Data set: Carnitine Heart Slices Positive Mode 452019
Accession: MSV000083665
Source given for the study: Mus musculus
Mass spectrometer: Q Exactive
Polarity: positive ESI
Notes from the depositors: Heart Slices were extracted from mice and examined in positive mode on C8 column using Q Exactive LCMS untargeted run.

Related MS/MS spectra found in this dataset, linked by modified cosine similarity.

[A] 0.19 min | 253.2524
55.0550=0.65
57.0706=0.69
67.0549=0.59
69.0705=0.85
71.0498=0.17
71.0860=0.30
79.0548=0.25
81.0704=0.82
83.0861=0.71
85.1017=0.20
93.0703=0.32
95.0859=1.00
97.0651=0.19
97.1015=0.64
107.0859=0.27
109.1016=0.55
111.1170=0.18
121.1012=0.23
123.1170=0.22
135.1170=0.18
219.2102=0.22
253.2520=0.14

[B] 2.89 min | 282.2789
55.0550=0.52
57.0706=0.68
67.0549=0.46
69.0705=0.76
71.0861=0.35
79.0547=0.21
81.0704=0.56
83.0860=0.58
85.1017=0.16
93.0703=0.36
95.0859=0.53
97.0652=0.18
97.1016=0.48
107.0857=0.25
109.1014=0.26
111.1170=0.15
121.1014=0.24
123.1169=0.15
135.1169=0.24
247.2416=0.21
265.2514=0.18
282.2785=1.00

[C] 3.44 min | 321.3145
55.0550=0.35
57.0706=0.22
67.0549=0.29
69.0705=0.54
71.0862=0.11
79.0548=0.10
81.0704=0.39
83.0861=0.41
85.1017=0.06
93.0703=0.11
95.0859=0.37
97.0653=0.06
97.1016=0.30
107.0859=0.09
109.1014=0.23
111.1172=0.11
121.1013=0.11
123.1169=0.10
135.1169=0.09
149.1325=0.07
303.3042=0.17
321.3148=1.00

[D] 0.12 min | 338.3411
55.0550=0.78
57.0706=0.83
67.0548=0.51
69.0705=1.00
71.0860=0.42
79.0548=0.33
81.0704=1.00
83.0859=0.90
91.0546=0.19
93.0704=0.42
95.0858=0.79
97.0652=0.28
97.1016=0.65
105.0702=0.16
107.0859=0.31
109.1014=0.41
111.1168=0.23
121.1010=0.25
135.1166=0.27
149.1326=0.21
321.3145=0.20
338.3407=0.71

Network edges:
D = C +H3N (17.0266)
D = A +C5H11N (85.0887)
D = B +C4H8 (56.0622)

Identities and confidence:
D: Peaks explained: 95.0858 C7H11+, 83.0859 C6H11+, 81.0704 C6H9+, 69.0705 C5H9+, 57.0706 C4H9+, 55.0550 C4H7+. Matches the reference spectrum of FA 22:1 amide: C22H43NO, ion [M+H]+. Double-bond position and branching are not determined. Compound class: fatty acid amide.
C: Assigned ions: 83.0861 C6H11+, 69.0705 C5H9+. Ion formula C22H41O+; adduct and structure open. Likely class: Fatty Acyls. (p = 1.00)
A: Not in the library, but it fragments like FA 16:1 offset by -1.9793 = +CH2 -O. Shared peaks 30, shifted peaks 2. Formula C17H32O, [M+H]+.
B: Ion formula C18H36NO+; adduct and structure open. May be an in-source fragment.
